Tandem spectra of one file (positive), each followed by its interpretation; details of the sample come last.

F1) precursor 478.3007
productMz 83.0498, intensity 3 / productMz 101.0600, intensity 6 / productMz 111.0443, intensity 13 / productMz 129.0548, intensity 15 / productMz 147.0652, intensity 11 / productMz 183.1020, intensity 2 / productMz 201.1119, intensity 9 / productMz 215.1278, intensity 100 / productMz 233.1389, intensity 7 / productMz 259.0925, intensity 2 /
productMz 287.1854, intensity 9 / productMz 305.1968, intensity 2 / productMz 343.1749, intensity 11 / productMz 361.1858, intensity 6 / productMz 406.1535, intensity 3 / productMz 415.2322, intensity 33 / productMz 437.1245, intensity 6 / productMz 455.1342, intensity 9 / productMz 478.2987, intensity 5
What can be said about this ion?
C23H44NO9+; most likely C23H40O9 as [M+NH4]+. No structure assigned. Elutes at 8.0 min.
Peak formulas, by exact mass: 478.2987 = precursor; 415.2322 = C21H35O8+ loss of C2H9NO; 361.1858 = C17H29O8+; 287.1854 = C15H27O5+; 233.1389 = C11H21O5+; 215.1278 = C11H19O4+; 201.1119 = C10H17O4+; 147.0652 = C6H11O4+; 129.0548 = C6H9O3+; 111.0443 = C6H7O2+; 101.0600 = C5H9O2+

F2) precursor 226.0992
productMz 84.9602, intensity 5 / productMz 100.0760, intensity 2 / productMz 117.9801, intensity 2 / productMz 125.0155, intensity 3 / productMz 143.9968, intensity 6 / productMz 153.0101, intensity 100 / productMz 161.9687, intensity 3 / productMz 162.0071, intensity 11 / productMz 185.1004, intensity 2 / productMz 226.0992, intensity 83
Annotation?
The ion is C12H17ClNO+. Class: Benzene and substituted derivatives. Elutes at 8.1 min.
Peak formulas, by exact mass: 226.0992 = precursor; 153.0101 = C8H6ClO+ loss of C4H11N

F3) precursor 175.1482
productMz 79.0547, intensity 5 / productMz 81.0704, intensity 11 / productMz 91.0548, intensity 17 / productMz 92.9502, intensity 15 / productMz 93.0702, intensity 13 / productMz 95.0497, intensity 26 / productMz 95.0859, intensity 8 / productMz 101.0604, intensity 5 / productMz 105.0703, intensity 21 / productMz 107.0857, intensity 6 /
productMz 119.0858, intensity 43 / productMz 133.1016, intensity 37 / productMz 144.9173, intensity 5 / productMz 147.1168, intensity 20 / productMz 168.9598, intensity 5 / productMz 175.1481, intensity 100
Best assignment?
The ion is C13H19+. May be an in-source fragment. Elutes at 8.2 min.
Peak formulas, by exact mass: 175.1481 = precursor; 147.1168 = C11H15+ loss of C2H4; 133.1016 = C10H13+ loss of C3H6; 119.0858 = C9H11+ loss of C4H8; 107.0857 = C8H11+ loss of C5H8; 105.0703 = C8H9+ loss of C5H10; 95.0859 = C7H11+ loss of C6H8; 93.0702 = C7H9+ loss of C6H10; 91.0548 = C7H7+ loss of C6H12; 81.0704 = C6H9+ loss of C7H10; 79.0547 = C6H7+ loss of C7H12

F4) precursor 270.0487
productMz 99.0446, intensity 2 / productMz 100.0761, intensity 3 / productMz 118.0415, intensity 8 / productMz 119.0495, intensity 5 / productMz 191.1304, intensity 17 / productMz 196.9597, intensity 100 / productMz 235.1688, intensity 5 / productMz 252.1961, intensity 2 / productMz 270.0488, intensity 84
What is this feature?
C12H17BrNO+; most likely C12H16BrNO as [M+H]+. No structure assigned. Class: Benzene and substituted derivatives. Elutes at 8.4 min.
Possible structures for C12H16BrNO [M+H]+ (probability): 0.45 4-(bromomethyl)-N,N-diethylbenzamide, CCN(CC)C(=O)c1ccc(CBr)cc1; 0.55 something else
Peak formulas, by exact mass: 270.0488 = precursor; 196.9597 = C8H6BrO+ loss of C4H11N; 191.1304 = C12H17NO+•; 119.0495 = C8H7O+

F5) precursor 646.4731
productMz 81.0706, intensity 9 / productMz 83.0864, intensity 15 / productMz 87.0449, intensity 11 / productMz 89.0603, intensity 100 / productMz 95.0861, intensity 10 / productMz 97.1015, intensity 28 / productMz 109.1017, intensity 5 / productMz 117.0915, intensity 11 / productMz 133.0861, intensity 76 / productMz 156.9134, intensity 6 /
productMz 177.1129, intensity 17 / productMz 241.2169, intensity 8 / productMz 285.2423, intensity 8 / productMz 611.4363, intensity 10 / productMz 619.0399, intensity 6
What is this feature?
C31H68NO12+; most likely C31H64O12 as [M+NH4]+. No structure assigned. Elutes at 8.4 min.
Possible structures for C31H64O12 [M+NH4]+ (probability): 0.04 OCCCCCCCCCCCOCCOCCOCCOCCOCCOCCOCCOCCOCCOCCO (in silico); 0.04 CCCCCCCCCC(O)COCCOCCOCCOCCOCCOCCOCCOCCOCCOCCO (in silico); 0.03 CCCCCCCCCCC(O)OCCOCCOCCOCCOCCOCCOCCOCCOCCOCCO (in silico); 0.89 something else
Peak formulas, by exact mass: 611.4363 = C31H63O11+ loss of H2O + NH3; 285.2423 = C17H33O3+; 241.2169 = C15H29O2+; 177.1129 = C8H17O4+; 133.0861 = C6H13O3+; 117.0915 = C6H13O2+; 109.1017 = C8H13+; 97.1015 = C7H13+; 95.0861 = C7H11+; 89.0603 = C4H9O2+; 87.0449 = C4H7O2+; 83.0864 = C6H11+; 81.0706 = C6H9+

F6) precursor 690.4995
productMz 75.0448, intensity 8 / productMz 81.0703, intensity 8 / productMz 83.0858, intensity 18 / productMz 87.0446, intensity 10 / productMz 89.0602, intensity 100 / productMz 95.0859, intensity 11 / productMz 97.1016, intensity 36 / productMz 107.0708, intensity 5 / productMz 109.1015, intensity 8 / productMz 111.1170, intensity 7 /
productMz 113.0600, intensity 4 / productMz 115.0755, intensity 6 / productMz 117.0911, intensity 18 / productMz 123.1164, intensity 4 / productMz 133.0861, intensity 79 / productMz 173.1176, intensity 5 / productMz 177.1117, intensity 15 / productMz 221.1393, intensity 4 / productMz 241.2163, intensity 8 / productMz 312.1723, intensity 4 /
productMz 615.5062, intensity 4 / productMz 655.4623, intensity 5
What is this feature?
C33H72NO13+; most likely C33H68O13 as [M+NH4]+. No structure assigned. Class: Organooxygen compounds. Elutes at 8.4 min.
Possible structures for C33H68O13 [M+NH4]+ (probability): 0.11 OCCCCCCCCCCCOCCOCCOCCOCCOCCOCCOCCOCCOCCOCCOCCO (in silico); 0.89 something else
Peak formulas, by exact mass: 655.4623 = C33H67O12+ loss of H2O + NH3; 241.2163 = C15H29O2+; 177.1117 = C8H17O4+; 173.1176 = C9H17O3+; 133.0861 = C6H13O3+; 117.0911 = C6H13O2+; 115.0755 = C6H11O2+; 111.1170 = C8H15+; 109.1015 = C8H13+; 107.0708 = C4H11O3+; 97.1016 = C7H13+; 95.0859 = C7H11+; 89.0602 = C4H9O2+; 87.0446 = C4H7O2+; 83.0858 = C6H11+; 81.0703 = C6H9+; 75.0448 = C3H7O2+

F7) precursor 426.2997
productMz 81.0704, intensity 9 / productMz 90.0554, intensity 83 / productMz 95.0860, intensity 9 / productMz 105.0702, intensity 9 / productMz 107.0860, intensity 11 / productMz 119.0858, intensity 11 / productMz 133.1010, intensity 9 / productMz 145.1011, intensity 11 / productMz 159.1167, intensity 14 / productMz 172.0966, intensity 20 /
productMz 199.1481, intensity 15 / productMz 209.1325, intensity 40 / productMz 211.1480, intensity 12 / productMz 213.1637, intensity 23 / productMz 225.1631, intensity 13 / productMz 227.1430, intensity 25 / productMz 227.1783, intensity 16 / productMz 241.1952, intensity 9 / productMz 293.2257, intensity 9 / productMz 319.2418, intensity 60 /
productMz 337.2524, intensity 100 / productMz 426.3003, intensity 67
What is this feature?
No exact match. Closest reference: Ala-DCA, CC(NC(=O)CCC(C)C1CCC2C3CCC4CC(O)CCC4(C)C3CC(O)C12C)C(=O)O ([M+H-2H2O]+ 428.3159), shifted by -2.0157 (-H2). Ion formula C27H40NO3+. The scaffold is a hypothesis. Elutes at 8.4 min.
Peak formulas, by exact mass: 426.3003 = precursor; 337.2524 = C24H33O+ loss of C3H7NO2; 319.2418 = C24H31+; 241.1952 = C18H25+; 227.1430 = C16H19O+; 213.1637 = C16H21+; 211.1480 = C16H19+; 209.1325 = C16H17+; 199.1481 = C15H19+; 172.0966 = C8H14NO3+; 159.1167 = C12H15+; 145.1011 = C11H13+; 133.1010 = C10H13+; 119.0858 = C9H11+; 107.0860 = C8H11+; 105.0702 = C8H9+; 95.0860 = C7H11+; 90.0554 = C3H8NO2+; 81.0704 = C6H9+

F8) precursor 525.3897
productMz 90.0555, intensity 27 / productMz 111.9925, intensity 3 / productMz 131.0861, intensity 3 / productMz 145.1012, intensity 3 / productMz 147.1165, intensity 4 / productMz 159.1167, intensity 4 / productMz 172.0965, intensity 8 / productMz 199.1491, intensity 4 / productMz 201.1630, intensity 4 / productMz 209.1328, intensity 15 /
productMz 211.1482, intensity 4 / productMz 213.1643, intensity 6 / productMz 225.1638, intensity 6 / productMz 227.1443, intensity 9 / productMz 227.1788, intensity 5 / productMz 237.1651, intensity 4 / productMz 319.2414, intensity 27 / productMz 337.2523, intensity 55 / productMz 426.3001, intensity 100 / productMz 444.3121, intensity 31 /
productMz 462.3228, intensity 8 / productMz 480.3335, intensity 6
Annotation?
C29H53N2O6+; most likely C29H49NO6 as [M+NH4]+. No structure assigned. Class: Steroids and steroid derivatives. Elutes at 8.5 min.
Peak formulas, by exact mass: 480.3335 = C27H46NO6+ loss of C2H7N; 462.3228 = C27H44NO5+ loss of C2H9NO; 444.3121 = C27H42NO4+ loss of C2H11NO2; 426.3001 = C27H40NO3+ loss of C2H13NO3; 227.1443 = C16H19O+; 225.1638 = C17H21+; 213.1643 = C16H21+; 211.1482 = C16H19+; 209.1328 = C16H17+; 172.0965 = C8H14NO3+; 90.0555 = C3H8NO2+

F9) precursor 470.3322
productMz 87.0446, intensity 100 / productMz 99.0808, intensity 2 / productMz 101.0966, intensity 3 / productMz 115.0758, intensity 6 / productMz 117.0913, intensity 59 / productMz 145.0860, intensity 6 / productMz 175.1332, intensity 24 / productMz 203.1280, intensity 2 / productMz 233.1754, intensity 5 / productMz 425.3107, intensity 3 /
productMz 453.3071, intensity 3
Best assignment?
C22H48NO9+; most likely C22H44O9 as [M+NH4]+. No structure assigned. Elutes at 8.5 min.
Peak formulas, by exact mass: 233.1754 = C12H25O4+; 175.1332 = C9H19O3+; 145.0860 = C7H13O3+; 117.0913 = C6H13O2+; 115.0758 = C6H11O2+; 87.0446 = C4H7O2+

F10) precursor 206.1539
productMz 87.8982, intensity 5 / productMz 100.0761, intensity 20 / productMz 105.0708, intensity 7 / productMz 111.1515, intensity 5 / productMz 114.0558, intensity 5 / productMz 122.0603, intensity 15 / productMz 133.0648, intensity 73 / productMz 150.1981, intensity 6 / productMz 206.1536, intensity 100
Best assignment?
C13H20NO+; most likely C13H19NO as [M+H]+. No structure assigned. Class: Benzene and substituted derivatives. Elutes at 8.5 min.
Peak formulas, by exact mass: 206.1536 = precursor; 133.0648 = C9H9O+ loss of C4H11N; 122.0603 = C7H8NO+ loss of C6H12; 105.0708 = C8H9+; 100.0761 = C5H10NO+

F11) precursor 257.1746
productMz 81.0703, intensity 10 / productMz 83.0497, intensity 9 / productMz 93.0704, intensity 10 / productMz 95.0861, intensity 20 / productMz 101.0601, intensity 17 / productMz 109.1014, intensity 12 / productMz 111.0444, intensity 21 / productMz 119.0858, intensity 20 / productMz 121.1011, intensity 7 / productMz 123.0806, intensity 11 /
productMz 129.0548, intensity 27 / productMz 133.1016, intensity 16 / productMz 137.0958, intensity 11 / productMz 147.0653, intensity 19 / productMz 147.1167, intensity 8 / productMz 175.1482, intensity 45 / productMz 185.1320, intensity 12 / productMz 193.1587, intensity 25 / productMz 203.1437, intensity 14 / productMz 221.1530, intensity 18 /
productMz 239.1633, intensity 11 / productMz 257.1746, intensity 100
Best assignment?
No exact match. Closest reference: Dodecanedioic acid, O=C(O)CCCCCCCCCCC(=O)O ([M+H]+ 231.1591), shifted by +26.0157 (+C2H2). Formula C14H24O4, [M+H]+. The formula is firmer than the structure. Elutes at 8.6 min.
Peak formulas, by exact mass: 257.1746 = precursor; 203.1437 = C14H19O+ loss of 3 H2O; 193.1587 = C13H21O+ loss of CH2O2 + H2O; 185.1320 = C14H17+ loss of H8O4; 175.1482 = C13H19+ loss of CH6O4; 147.1167 = C11H15+; 137.0958 = C9H13O+; 133.1016 = C10H13+; 123.0806 = C8H11O+; 121.1011 = C9H13+; 119.0858 = C9H11+; 109.1014 = C8H13+; 101.0601 = C5H9O2+; 95.0861 = C7H11+; 93.0704 = C7H9+; 83.0497 = C5H7O+; 81.0703 = C6H9+

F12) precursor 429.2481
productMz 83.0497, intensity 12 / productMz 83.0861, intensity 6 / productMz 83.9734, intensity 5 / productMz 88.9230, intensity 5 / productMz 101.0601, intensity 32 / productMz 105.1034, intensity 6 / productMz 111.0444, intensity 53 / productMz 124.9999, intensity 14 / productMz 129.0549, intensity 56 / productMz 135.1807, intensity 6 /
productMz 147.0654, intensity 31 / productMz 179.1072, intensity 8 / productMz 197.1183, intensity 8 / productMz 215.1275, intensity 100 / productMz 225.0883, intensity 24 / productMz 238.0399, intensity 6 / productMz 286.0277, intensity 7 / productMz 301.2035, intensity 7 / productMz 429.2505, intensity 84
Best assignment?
The ion is C22H37O8+. Elutes at 8.9 min.
Peak formulas, by exact mass: 429.2505 = precursor; 215.1275 = C11H19O4+; 197.1183 = C11H17O3+; 179.1072 = C11H15O2+; 147.0654 = C6H11O4+; 129.0549 = C6H9O3+; 111.0444 = C6H7O2+; 101.0601 = C5H9O2+; 83.0861 = C6H11+; 83.0497 = C5H7O+

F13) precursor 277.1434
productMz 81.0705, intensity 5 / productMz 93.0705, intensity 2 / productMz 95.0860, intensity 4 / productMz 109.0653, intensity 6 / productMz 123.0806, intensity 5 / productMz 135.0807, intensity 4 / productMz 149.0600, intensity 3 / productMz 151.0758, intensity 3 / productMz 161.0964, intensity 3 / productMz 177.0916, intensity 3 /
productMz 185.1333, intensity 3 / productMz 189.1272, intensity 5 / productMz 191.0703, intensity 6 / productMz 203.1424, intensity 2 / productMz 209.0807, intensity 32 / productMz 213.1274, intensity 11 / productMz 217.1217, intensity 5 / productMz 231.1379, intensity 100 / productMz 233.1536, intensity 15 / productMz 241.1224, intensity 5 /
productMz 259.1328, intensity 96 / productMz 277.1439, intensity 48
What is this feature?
The ion is C16H21O4+. Elutes at 9.0 min.
Peak formulas, by exact mass: 277.1439 = precursor; 259.1328 = C16H19O3+ loss of H2O; 241.1224 = C16H17O2+ loss of 2 H2O; 233.1536 = C15H21O2+ loss of CO2; 231.1379 = C15H19O2+ loss of CH2O2; 213.1274 = C15H17O+ loss of CH2O2 + H2O; 209.0807 = C11H13O4+ loss of C5H8; 191.0703 = C11H11O3+ loss of C5H10O; 189.1272 = C13H17O+ loss of C3H4O3; 135.0807 = C9H11O+; 123.0806 = C8H11O+; 109.0653 = C7H9O+; 95.0860 = C7H11+; 81.0705 = C6H9+

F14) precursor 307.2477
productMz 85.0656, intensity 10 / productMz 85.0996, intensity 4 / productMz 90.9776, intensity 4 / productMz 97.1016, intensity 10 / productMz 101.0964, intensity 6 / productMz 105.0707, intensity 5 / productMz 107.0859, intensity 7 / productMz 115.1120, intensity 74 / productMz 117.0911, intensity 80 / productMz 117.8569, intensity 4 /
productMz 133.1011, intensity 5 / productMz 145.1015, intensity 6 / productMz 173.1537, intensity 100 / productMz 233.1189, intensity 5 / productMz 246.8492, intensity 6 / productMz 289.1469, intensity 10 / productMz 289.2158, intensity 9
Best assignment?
C16H35O5+; most likely C16H34O5 as [M+H]+. No structure assigned. Class: Organooxygen compounds. Elutes at 9.0 min.
Peak formulas, by exact mass: 173.1537 = C10H21O2+; 145.1015 = C11H13+; 133.1011 = C10H13+; 117.0911 = C6H13O2+; 115.1120 = C7H15O+; 107.0859 = C8H11+; 105.0707 = C8H9+; 101.0964 = C6H13O+; 97.1016 = C7H13+; 85.0656 = C5H9O+

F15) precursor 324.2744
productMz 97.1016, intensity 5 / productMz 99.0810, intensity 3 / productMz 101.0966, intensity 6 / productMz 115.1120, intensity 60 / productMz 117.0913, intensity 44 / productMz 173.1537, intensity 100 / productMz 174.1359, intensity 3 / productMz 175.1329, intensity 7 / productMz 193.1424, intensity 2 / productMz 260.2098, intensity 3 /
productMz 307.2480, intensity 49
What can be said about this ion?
C16H38NO5+; most likely C16H34O5 as [M+NH4]+. No structure assigned. Class: Organooxygen compounds. Elutes at 9.1 min.
Possible structures for C16H34O5 [M+NH4]+ (probability): 0.45 CCCCOCC(C)OCC(C)OCC(C)OCC(C)O; 0.16 3-[3-[3-(3-butoxypropoxy)propoxy]propoxy]propan-1-ol, CCCCOCCCOCCCOCCCOCCCO; 0.04 2-[2-[2-(2-butoxypropoxy)propoxy]propoxy]propan-1-ol, CCCCOC(C)COC(C)COC(C)COC(C)CO; 0.35 something else
Peak formulas, by exact mass: 307.2480 = C16H35O5+ loss of NH3; 175.1329 = C9H19O3+; 173.1537 = C10H21O2+; 117.0913 = C6H13O2+; 115.1120 = C7H15O+; 101.0966 = C6H13O+; 97.1016 = C7H13+

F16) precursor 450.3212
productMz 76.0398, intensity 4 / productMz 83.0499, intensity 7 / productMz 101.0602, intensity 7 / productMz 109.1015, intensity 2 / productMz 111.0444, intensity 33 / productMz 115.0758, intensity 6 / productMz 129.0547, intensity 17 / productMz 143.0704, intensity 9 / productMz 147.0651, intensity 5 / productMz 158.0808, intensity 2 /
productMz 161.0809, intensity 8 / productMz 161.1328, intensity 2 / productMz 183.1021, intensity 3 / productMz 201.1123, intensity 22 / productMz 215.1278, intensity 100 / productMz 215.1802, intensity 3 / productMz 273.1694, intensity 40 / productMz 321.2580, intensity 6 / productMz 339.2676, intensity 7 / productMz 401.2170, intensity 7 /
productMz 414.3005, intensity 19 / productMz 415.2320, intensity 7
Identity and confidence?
The ion is C26H44NO5+. Class: Steroids and steroid derivatives. Elutes at 9.2 min.
Peak formulas, by exact mass: 414.3005 = C26H40NO3+ loss of 2 H2O; 321.2580 = C24H33+; 273.1694 = C14H25O5+; 215.1278 = C11H19O4+; 201.1123 = C10H17O4+; 161.0809 = C7H13O4+; 147.0651 = C6H11O4+; 143.0704 = C7H11O3+; 129.0547 = C6H9O3+; 115.0758 = C6H11O2+; 111.0444 = C6H7O2+; 101.0602 = C5H9O2+; 83.0499 = C5H7O+

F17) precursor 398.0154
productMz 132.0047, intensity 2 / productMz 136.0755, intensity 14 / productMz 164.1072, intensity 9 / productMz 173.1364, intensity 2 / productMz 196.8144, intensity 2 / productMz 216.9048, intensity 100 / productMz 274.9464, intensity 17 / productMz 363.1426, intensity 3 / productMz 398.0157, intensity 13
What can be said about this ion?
C17H18BrClNO3+; most likely C17H17BrClNO3 as [M+H]+. No structure assigned. Class: Benzene and substituted derivatives. Elutes at 9.2 min.
Peak formulas, by exact mass: 398.0157 = precursor; 274.9464 = C10H9BrClO2+; 216.9048 = C7H3BrClO+; 164.1072 = C10H14NO+; 136.0755 = C8H10NO+

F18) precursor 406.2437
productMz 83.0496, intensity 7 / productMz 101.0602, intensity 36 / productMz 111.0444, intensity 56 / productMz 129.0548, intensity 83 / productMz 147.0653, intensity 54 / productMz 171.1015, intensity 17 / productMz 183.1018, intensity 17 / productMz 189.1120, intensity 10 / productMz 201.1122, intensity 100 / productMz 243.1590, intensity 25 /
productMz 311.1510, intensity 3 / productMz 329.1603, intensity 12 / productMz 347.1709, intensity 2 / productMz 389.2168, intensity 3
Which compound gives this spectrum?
C19H36NO8+; most likely C19H32O8 as [M+NH4]+. No structure assigned. Elutes at 9.3 min.
Peak formulas, by exact mass: 329.1603 = C16H25O7+ loss of C3H11NO; 243.1590 = C13H23O4+; 201.1122 = C10H17O4+; 189.1120 = C9H17O4+; 183.1018 = C10H15O3+; 171.1015 = C9H15O3+; 147.0653 = C6H11O4+; 129.0548 = C6H9O3+; 111.0444 = C6H7O2+; 101.0602 = C5H9O2+; 83.0496 = C5H7O+

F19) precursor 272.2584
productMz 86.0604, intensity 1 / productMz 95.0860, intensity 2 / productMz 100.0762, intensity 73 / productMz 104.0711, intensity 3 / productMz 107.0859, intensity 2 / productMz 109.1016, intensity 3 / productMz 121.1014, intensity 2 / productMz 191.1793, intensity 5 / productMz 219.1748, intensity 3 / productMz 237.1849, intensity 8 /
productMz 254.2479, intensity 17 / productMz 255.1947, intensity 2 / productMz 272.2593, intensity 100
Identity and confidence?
C16H34NO2+; most likely C16H33NO2 as [M+H]+. No structure assigned. Elutes at 9.3 min.
Peak formulas, by exact mass: 272.2593 = precursor; 254.2479 = C16H32NO+ loss of H2O; 191.1793 = C14H23+ loss of C2H11NO2; 109.1016 = C8H13+; 104.0711 = C4H10NO2+; 100.0762 = C5H10NO+

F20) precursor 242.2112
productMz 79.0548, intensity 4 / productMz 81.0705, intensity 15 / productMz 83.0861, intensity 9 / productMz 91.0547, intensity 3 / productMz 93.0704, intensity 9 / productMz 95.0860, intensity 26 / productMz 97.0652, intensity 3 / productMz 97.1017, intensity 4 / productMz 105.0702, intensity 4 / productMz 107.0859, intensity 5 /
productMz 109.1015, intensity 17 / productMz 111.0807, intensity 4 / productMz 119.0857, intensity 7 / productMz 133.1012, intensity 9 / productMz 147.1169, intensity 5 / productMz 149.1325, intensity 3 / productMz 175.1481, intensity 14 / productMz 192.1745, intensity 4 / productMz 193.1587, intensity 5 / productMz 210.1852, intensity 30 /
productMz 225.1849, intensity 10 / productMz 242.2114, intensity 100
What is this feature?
The ion is C14H28NO2+. Elutes at 9.4 min.
Peak formulas, by exact mass: 242.2114 = precursor; 225.1849 = C14H25O2+ loss of NH3; 210.1852 = C13H24NO+ loss of CH4O; 193.1587 = C13H21O+ loss of CH7NO; 192.1745 = C13H22N+ loss of CH6O2; 175.1481 = C13H19+ loss of CH9NO2; 149.1325 = C11H17+ loss of C3H11NO2; 147.1169 = C11H15+ loss of C3H13NO2; 133.1012 = C10H13+; 119.0857 = C9H11+; 111.0807 = C7H11O+; 109.1015 = C8H13+; 107.0859 = C8H11+; 105.0702 = C8H9+; 97.1017 = C7H13+; 97.0652 = C6H9O+; 95.0860 = C7H11+; 93.0704 = C7H9+; 91.0547 = C7H7+; 83.0861 = C6H11+; 81.0705 = C6H9+; 79.0548 = C6H7+

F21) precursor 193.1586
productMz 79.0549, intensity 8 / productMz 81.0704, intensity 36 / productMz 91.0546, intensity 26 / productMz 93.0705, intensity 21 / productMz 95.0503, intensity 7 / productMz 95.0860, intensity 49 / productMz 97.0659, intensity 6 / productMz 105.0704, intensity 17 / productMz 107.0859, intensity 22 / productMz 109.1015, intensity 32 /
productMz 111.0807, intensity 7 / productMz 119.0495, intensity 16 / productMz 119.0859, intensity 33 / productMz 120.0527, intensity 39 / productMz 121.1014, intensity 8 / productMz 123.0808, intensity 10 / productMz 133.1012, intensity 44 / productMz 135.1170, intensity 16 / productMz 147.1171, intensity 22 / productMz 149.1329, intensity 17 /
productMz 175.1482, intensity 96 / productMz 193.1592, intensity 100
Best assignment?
The ion is C13H21O+. May be an in-source fragment. Elutes at 9.4 min.
Peak formulas, by exact mass: 193.1592 = precursor; 175.1482 = C13H19+ loss of H2O; 149.1329 = C11H17+ loss of C2H4O; 147.1171 = C11H15+ loss of C2H6O; 135.1170 = C10H15+ loss of C3H6O; 133.1012 = C10H13+ loss of C3H8O; 123.0808 = C8H11O+ loss of C5H10; 121.1014 = C9H13+ loss of C4H8O; 119.0859 = C9H11+ loss of C4H10O; 111.0807 = C7H11O+ loss of C6H10; 109.1015 = C8H13+ loss of C5H8O; 107.0859 = C8H11+ loss of C5H10O; 105.0704 = C8H9+ loss of C5H12O; 97.0659 = C6H9O+ loss of C7H12; 95.0860 = C7H11+ loss of C6H10O; 95.0503 = C6H7O+ loss of C7H14; 93.0705 = C7H9+; 91.0546 = C7H7+; 81.0704 = C6H9+; 79.0549 = C6H7+

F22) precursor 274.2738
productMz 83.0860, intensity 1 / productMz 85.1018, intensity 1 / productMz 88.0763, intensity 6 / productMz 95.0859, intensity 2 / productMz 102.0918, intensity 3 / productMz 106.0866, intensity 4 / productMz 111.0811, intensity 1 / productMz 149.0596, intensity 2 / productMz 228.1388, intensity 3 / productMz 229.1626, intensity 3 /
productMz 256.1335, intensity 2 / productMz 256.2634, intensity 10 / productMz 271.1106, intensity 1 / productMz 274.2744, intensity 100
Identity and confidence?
The ion is C16H36NO2+. Elutes at 9.4 min.
Peak formulas, by exact mass: 274.2744 = precursor; 256.2634 = C16H34NO+ loss of H2O; 111.0811 = C7H11O+; 95.0859 = C7H11+; 85.1018 = C6H13+; 83.0860 = C6H11+

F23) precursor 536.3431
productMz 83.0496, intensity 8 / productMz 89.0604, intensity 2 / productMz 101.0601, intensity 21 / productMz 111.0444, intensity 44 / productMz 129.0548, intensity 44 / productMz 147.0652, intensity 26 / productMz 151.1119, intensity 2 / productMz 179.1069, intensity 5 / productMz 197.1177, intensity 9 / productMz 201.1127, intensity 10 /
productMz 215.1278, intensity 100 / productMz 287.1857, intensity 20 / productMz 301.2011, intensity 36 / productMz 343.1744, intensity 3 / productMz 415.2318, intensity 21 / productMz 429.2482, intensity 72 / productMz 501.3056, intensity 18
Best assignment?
C26H50NO10+; most likely C26H46O10 as [M+NH4]+. No structure assigned. Elutes at 9.4 min.
Peak formulas, by exact mass: 501.3056 = C26H45O9+ loss of H2O + NH3; 301.2011 = C16H29O5+; 287.1857 = C15H27O5+; 215.1278 = C11H19O4+; 201.1127 = C10H17O4+; 197.1177 = C11H17O3+; 179.1069 = C11H15O2+; 147.0652 = C6H11O4+; 129.0548 = C6H9O3+; 111.0444 = C6H7O2+; 101.0601 = C5H9O2+; 83.0496 = C5H7O+

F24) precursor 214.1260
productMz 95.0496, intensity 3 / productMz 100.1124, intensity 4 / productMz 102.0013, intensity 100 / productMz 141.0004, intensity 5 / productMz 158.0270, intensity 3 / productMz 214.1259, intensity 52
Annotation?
Octhilinone, CCCCCCCCn1sccc1=O; C11H19NOS, [M+H]+. No standard was run. Elutes at 9.5 min.
Possible structures for C11H19NOS [M+H]+ (probability): 0.93 Octhilinone, CCCCCCCCn1sccc1=O; 0.07 something else
Peak formulas, by exact mass: 214.1259 = precursor; 102.0013 = C3H4NOS+

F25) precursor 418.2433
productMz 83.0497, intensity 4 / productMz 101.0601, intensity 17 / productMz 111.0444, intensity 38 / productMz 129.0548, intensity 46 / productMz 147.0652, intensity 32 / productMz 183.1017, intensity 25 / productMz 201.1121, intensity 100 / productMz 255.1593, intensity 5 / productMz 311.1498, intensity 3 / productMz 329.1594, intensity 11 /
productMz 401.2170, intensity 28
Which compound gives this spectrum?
Level 3: C20H32O8 | [M+NH4]+ | (AA-BD)2 cylic or isomer | O=C1CCCCC(=O)OCCCCOC(=O)CCCCC(=O)OCCCCO1. Elutes at 9.5 min.
Peak formulas, by exact mass: 401.2170 = C20H33O8+ loss of NH3; 255.1593 = C14H23O4+; 201.1121 = C10H17O4+; 183.1017 = C10H15O3+; 147.0652 = C6H11O4+; 129.0548 = C6H9O3+; 111.0444 = C6H7O2+; 101.0601 = C5H9O2+; 83.0497 = C5H7O+

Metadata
Instrument: Q Exactive
Method: C18 reverse phase, Q Exactive
Run type: blank
Dataset: DOM samples from Aruba 2019
